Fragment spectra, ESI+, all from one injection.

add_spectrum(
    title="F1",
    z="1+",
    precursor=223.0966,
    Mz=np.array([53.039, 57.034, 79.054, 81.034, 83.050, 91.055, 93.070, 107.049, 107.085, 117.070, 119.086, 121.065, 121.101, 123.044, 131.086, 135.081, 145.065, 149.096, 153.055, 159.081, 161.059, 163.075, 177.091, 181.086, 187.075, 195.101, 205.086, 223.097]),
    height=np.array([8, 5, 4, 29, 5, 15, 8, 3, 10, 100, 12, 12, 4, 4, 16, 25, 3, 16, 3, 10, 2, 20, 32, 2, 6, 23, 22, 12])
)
Composition C12H15O4+; not identified further. Estimated probability 1.00. RT = 7.5 min Energy setting: 30.
Annotated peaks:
  223.097: C12H15O4+ (precursor)
  205.086: C12H13O3+
  195.101: C11H15O3+
  187.075: C12H11O2+
  177.091: C11H13O2+
  163.075: C10H11O2+
  159.081: C11H11O+
  149.096: C10H13O+
  135.081: C9H11O+
  131.086: C10H11+
  121.101: C9H13+
  121.065: C8H9O+
  119.086: C9H11+
  117.070: C9H9+
  107.085: C8H11+
  93.070: C7H9+
  91.055: C7H7+
  83.050: C5H7O+
  81.034: C5H5O+
  79.054: C6H7+
  57.034: C3H5O+
  53.039: C4H5+

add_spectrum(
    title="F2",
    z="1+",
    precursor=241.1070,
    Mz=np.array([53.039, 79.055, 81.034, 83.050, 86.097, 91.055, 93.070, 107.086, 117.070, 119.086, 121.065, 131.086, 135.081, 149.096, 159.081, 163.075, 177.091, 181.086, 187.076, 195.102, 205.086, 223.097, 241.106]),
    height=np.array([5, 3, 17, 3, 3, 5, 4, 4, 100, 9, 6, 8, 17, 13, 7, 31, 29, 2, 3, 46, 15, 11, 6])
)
Composition C12H17O5+; not identified further. Estimated probability 1.00. RT = 7.4 min Energy setting: 30.
Annotated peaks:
  241.106: C12H17O5+ (precursor)
  223.097: C12H15O4+
  205.086: C12H13O3+
  195.102: C11H15O3+
  177.091: C11H13O2+
  163.075: C10H11O2+
  159.081: C11H11O+
  149.096: C10H13O+
  135.081: C9H11O+
  131.086: C10H11+
  121.065: C8H9O+
  119.086: C9H11+
  117.070: C9H9+
  107.086: C8H11+
  93.070: C7H9+
  91.055: C7H7+
  81.034: C5H5O+
  53.039: C4H5+

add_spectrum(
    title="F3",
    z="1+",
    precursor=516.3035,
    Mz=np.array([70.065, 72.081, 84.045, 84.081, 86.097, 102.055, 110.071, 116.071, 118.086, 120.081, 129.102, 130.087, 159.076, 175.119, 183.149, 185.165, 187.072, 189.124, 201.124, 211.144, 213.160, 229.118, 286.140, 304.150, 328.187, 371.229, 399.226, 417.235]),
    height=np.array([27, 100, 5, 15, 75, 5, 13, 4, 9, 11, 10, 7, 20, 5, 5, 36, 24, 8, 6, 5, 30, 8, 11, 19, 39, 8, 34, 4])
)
Ion C23H42N5O8+, likely [M+H]+ of C23H41N5O8; structure open. Estimated probability 0.99. RT = 7.4 min Energy setting: 30.
Annotated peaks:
  417.235: C18H33N4O7+
  371.229: C17H31N4O5+
  328.187: C15H26N3O5+
  304.150: C12H22N3O6+
  286.140: C12H20N3O5+
  229.118: C10H17N2O4+
  213.160: C11H21N2O2+
  211.144: C11H19N2O2+
  201.124: C9H17N2O3+
  189.124: C8H17N2O3+
  187.072: C7H11N2O4+
  185.165: C10H21N2O+
  183.149: C10H19N2O+
  175.119: C6H15N4O2+
  159.076: C6H11N2O3+
  130.087: C6H12NO2+
  129.102: C6H13N2O+
  120.081: C8H10N+
  118.086: C5H12NO2+
  116.071: C5H10NO2+
  110.071: C5H8N3+
  102.055: C4H8NO2+
  86.097: C5H12N+
  84.081: C5H10N+
  84.045: C4H6NO+
  72.081: C4H10N+
  70.065: C4H8N+

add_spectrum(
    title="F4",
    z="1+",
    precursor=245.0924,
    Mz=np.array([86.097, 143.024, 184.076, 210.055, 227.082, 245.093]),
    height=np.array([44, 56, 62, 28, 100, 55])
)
The ion is best explained as C13H13N2O3+. RT = 7.4 min Energy setting: 30.
Annotated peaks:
  245.093: C13H13N2O3+ (precursor)
  227.082: C13H11N2O2+
  210.055: C13H8NO2+
  184.076: C12H10NO+

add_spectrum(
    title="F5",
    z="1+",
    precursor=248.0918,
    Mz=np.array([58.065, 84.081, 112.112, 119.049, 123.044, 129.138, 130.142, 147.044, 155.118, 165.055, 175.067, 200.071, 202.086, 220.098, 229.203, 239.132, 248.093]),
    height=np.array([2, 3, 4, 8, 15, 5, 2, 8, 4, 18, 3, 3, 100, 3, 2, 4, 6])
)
Composition C13H14NO4+; not identified further. Class: Carboxylic acids and derivatives. Estimated probability 0.95. RT = 7.3 min Energy setting: 30.
Annotated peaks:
  248.093: C13H14NO4+ (precursor)
  202.086: C12H12NO2+
  165.055: C9H9O3+
  147.044: C9H7O2+
  123.044: C7H7O2+
  119.049: C8H7O+

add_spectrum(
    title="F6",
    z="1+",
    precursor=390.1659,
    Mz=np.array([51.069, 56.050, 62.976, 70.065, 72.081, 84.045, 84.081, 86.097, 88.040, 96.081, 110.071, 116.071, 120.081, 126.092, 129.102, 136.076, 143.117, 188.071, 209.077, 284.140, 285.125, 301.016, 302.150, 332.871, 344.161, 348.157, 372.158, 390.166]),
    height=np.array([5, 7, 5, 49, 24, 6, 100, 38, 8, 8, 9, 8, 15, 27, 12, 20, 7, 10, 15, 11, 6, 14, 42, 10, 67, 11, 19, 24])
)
Ion C19H24N3O6+, likely [M+H]+ of C19H23N3O6; structure open. Estimated probability 0.79. RT = 7.3 min Energy setting: 30.
Annotated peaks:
  390.166: C19H24N3O6+ (precursor)
  348.157: C17H22N3O5+
  344.161: C18H22N3O4+
  302.150: C16H20N3O3+
  284.140: C16H18N3O2+
  209.077: C6H13N2O6+
  188.071: C11H10NO2+
  143.117: C7H15N2O+
  136.076: C8H10NO+
  129.102: C6H13N2O+
  126.092: C7H12NO+
  120.081: C8H10N+
  116.071: C5H10NO2+
  110.071: C5H8N3+
  96.081: C6H10N+
  88.040: C3H6NO2+
  86.097: C5H12N+
  84.081: C5H10N+
  84.045: C4H6NO+
  72.081: C4H10N+
  70.065: C4H8N+
  56.050: C3H6N+

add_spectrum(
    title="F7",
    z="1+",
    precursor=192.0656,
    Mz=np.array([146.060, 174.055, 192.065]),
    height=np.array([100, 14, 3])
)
Ion C10H10NO3+, likely [M+H]+ of C10H9NO3; structure open. Estimated probability 0.98. RT = 7.3 min Energy setting: 30.
Candidates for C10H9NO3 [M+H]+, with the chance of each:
  (2-oxo-2,3-dihydro-1H-indol-3-yl)acetic acid, O=C(O)CC1C(O)=Nc2ccccc21, p=0.26
  5-hydroxyindole-3-acetic acid, O=C(O)Cc1c[nH]c2ccc(O)cc12, p=0.03
  something else, p=0.71
Annotated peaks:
  192.065: C10H10NO3+ (precursor)
  174.055: C10H8NO2+
  146.060: C9H8NO+

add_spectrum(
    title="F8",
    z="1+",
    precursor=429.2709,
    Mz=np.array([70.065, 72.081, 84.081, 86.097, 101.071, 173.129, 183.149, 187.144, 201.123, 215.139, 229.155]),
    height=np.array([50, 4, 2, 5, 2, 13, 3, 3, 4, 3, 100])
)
Ion C20H37N4O6+, likely [M+H]+ of C20H36N4O6; structure open. Estimated probability 0.99. RT = 7.5 min Energy setting: 30.
Candidates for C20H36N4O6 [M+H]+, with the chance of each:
  CCC(C)C(NC(=O)C1CCCN1C(=O)C(NC(=O)C(N)C(C)O)C(C)C)C(=O)O (in silico), p=0.09
  CC(C)CC(NC(=O)C1CCCN1C(=O)C(NC(=O)C(N)C(C)O)C(C)C)C(=O)O (in silico), p=0.03
  something else, p=0.88
Annotated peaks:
  229.155: C11H21N2O3+
  201.123: C9H17N2O3+
  173.129: C8H17N2O2+
  86.097: C5H12N+
  72.081: C4H10N+
  70.065: C4H8N+

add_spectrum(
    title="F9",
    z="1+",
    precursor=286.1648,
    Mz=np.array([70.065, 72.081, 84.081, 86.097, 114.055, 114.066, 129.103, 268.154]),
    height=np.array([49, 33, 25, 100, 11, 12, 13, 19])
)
Best ion formula, uncertain: C14H24NO5+. Estimated probability 0.76. RT = 7.4 min Energy setting: 30.
Annotated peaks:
  268.154: C14H22NO4+
  114.055: C5H8NO2+
  86.097: C5H12N+
  84.081: C5H10N+
  72.081: C4H10N+
  70.065: C4H8N+

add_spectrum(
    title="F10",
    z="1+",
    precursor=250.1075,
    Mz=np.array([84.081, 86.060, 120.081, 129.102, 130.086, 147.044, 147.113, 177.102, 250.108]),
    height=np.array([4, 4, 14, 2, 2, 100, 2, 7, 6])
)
Ion C13H16NO4+, likely [M+H]+ of C13H15NO4; structure open. Estimated probability 0.80. RT = 7.3 min Energy setting: 30.
Candidates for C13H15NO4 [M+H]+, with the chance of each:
  4-[[(E)-3-(4-hydroxyphenyl)prop-2-enoyl]amino]butanoic acid, O=C(O)CCCNC(=O)C=Cc1ccc(O)cc1 (in silico), p=0.15
  something else, p=0.85
Annotated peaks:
  250.108: C13H16NO4+ (precursor)
  147.044: C9H7O2+
  120.081: C8H10N+
  86.060: C4H8NO+

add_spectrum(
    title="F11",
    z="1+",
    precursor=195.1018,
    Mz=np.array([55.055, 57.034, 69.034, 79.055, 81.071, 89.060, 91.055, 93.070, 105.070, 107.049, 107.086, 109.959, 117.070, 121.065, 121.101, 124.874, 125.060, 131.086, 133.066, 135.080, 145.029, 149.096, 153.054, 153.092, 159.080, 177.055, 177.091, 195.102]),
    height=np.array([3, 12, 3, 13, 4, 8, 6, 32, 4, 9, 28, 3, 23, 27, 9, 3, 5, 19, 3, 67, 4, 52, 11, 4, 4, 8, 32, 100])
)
Composition C11H15O3+; not identified further. Estimated probability 1.00. RT = 7.4 min Energy setting: 30.
Annotated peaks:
  195.102: C11H15O3+ (precursor)
  177.091: C11H13O2+
  159.080: C11H11O+
  153.092: C9H13O2+
  153.054: C8H9O3+
  149.096: C10H13O+
  135.080: C9H11O+
  133.066: C9H9O+
  131.086: C10H11+
  125.060: C7H9O2+
  121.101: C9H13+
  121.065: C8H9O+
  117.070: C9H9+
  107.086: C8H11+
  107.049: C7H7O+
  105.070: C8H9+
  93.070: C7H9+
  91.055: C7H7+
  81.071: C6H9+
  79.055: C6H7+
  69.034: C4H5O+
  57.034: C3H5O+
  55.055: C4H7+

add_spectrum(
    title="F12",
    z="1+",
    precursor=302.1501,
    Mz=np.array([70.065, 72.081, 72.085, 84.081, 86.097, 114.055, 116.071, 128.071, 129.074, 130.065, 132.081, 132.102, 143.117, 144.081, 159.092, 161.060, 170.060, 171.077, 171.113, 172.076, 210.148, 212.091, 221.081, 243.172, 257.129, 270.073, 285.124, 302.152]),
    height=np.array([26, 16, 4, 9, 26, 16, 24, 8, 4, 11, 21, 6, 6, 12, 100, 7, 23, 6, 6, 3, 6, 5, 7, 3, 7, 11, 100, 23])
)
Tentative: trp-pro (C16H19N3O3, [M+H]+), NC(Cc1c[nH]c2ccccc12)C(=O)N1CCCC1C(=O)O, or a close isomer. May be an in-source fragment of F6. RT = 7.4 min Energy setting: 30.
Annotated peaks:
  302.152: C16H20N3O3+ (precursor)
  285.124: C16H17N2O3+
  257.129: C15H17N2O2+
  170.060: C11H8NO+
  159.092: C10H11N2+
  144.081: C10H10N+
  132.081: C9H10N+

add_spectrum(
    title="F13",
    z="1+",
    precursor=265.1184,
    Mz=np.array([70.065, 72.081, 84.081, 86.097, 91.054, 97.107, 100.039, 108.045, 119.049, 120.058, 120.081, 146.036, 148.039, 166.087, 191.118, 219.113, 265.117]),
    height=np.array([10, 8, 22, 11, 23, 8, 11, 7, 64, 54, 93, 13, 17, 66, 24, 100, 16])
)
Composition C13H17N2O4+; not identified further. Class: Carboxylic acids and derivatives. Estimated probability 1.00. RT = 7.3 min Energy setting: 30.
Annotated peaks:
  265.117: C13H17N2O4+ (precursor)
  219.113: C12H15N2O2+
  191.118: C11H15N2O+
  166.087: C9H12NO2+
  148.039: C8H6NO2+
  146.036: C9H6O2+•
  120.081: C8H10N+
  120.058: C8H8O+•
  119.049: C8H7O+
  108.045: C6H6NO+
  100.039: C4H6NO2+
  91.054: C7H7+
  86.097: C5H12N+
  84.081: C5H10N+
  72.081: C4H10N+
  70.065: C4H8N+

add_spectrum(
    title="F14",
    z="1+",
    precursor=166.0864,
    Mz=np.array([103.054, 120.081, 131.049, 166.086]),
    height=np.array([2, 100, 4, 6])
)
Composition C9H12NO2+; not identified further. May be an in-source fragment. Estimated probability 1.00. RT = 7.3 min Energy setting: 30.
Annotated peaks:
  166.086: C9H12NO2+ (precursor)
  120.081: C8H10N+

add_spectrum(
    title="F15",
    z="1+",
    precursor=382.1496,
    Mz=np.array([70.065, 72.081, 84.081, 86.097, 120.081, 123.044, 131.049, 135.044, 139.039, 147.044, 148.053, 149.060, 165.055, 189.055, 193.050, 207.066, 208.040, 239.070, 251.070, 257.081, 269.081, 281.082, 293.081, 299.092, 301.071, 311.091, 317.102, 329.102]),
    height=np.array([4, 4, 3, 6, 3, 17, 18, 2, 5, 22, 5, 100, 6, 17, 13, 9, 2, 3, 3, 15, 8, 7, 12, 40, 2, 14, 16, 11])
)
Composition C18H24NO8+; not identified further. Estimated probability 1.00. RT = 7.4 min Energy setting: 30.
Annotated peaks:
  329.102: C18H17O6+
  317.102: C17H17O6+
  311.091: C18H15O5+
  299.092: C17H15O5+
  293.081: C18H13O4+
  281.082: C17H13O4+
  269.081: C16H13O4+
  257.081: C15H13O4+
  207.066: C11H11O4+
  193.050: C10H9O4+
  189.055: C11H9O3+
  165.055: C9H9O3+
  149.060: C9H9O2+
  147.044: C9H7O2+
  139.039: C7H7O3+
  131.049: C9H7O+
  123.044: C7H7O2+

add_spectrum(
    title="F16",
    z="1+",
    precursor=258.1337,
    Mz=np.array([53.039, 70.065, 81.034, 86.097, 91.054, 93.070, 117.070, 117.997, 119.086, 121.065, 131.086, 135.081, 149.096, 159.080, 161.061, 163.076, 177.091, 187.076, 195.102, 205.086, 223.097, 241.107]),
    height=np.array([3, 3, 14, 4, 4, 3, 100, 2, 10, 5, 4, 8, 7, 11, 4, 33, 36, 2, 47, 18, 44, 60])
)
Composition C12H20NO5+; not identified further. Estimated probability 1.00. RT = 7.4 min Energy setting: 30.
Annotated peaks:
  241.107: C12H17O5+
  223.097: C12H15O4+
  205.086: C12H13O3+
  195.102: C11H15O3+
  177.091: C11H13O2+
  163.076: C10H11O2+
  159.080: C11H11O+
  149.096: C10H13O+
  135.081: C9H11O+
  131.086: C10H11+
  121.065: C8H9O+
  119.086: C9H11+
  117.070: C9H9+
  91.054: C7H7+
  81.034: C5H5O+

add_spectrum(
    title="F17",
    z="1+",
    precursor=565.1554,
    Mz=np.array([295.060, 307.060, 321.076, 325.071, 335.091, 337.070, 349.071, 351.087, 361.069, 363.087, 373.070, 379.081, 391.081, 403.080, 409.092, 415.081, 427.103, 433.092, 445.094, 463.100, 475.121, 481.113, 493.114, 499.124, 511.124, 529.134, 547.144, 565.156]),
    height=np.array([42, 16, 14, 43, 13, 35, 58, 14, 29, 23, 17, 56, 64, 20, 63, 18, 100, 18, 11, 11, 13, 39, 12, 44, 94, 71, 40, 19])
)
C26H28O14, seen as [M+H]+. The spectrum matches Isoschaftoside, Oc1c(C2OCC(O)C(O)C2O)c(O)c2c(=O)cc(-c3ccc(O)cc3)oc2c1C1OC(CO)C(O)C(O)C1O (MSI level 2). Ambiguous: Schaftoside (O=c1cc(-c2ccc(O)cc2)oc2c(C3OCC(O)C(O)C3O)c(O)c(C3OC(CO)C(O)C(O)C3O)c(O)c12) fits too. RT = 7.3 min Energy setting: 30.
Annotated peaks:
  565.156: C26H29O14+ (precursor)
  547.144: C26H27O13+
  529.134: C26H25O12+
  511.124: C26H23O11+
  499.124: C25H23O11+
  493.114: C26H21O10+
  481.113: C25H21O10+
  433.092: C24H17O8+
  427.103: C22H19O9+
  351.087: C20H15O6+
  337.070: C19H13O6+
  335.091: C20H15O5+
  325.071: C18H13O6+
  321.076: C19H13O5+
  307.060: C18H11O5+
  295.060: C17H11O5+

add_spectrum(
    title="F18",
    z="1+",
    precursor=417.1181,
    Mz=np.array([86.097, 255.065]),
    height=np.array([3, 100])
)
Composition C21H21O9+; not identified further. Estimated probability 1.00. RT = 7.3 min Energy setting: 30.
Candidates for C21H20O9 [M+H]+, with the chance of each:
  Daidzin, O=c1c(-c2ccc(O)cc2)coc2cc(OC3OC(CO)C(O)C(O)C3O)ccc12, p=0.16
  something else, p=0.84
Annotated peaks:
  255.065: C15H11O4+

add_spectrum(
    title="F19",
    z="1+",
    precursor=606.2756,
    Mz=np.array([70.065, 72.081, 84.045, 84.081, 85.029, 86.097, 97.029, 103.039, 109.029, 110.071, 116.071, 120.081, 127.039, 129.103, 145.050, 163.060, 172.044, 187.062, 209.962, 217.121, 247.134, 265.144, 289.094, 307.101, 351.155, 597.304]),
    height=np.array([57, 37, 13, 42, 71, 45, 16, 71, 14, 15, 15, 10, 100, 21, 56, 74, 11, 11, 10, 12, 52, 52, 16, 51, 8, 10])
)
Composition C27H44NO14+; not identified further. Estimated probability 0.99. RT = 7.4 min Energy setting: 30.
Annotated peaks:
  289.094: C15H15NO5+•
  265.144: C15H21O4+
  247.134: C15H19O3+
  163.060: C6H11O5+
  145.050: C6H9O4+
  127.039: C6H7O3+
  109.029: C6H5O2+
  103.039: C4H7O3+
  97.029: C5H5O2+
  85.029: C4H5O2+

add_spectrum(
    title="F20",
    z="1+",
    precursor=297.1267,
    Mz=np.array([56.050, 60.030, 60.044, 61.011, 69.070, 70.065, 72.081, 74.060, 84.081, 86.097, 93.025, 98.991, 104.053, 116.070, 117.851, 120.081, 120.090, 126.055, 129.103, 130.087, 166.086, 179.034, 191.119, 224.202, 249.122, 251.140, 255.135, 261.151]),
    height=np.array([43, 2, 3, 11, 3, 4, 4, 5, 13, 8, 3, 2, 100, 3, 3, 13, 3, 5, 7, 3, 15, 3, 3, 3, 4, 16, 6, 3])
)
C14H20N2O3S, [M+H]+: H-Met-Phe-OH or an isomer (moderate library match). CSCCC(N)C(=O)NC(Cc1ccccc1)C(=O)O. RT = 7.3 min Energy setting: 30.
Annotated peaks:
  166.086: C9H12NO2+
  120.081: C8H10N+
  116.070: C5H10NO2+
  104.053: C4H10NS+
  86.097: C5H12N+
  84.081: C5H10N+
  74.060: C3H8NO+
  72.081: C4H10N+
  70.065: C4H8N+
  61.011: C2H5S+
  56.050: C3H6N+

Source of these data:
Instrument: Thermo Q Exactive Orbitrap
Preparation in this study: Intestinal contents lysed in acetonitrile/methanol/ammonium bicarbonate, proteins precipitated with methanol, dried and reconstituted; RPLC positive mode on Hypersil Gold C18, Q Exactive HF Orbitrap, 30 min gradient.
Run type: pooled QC
Run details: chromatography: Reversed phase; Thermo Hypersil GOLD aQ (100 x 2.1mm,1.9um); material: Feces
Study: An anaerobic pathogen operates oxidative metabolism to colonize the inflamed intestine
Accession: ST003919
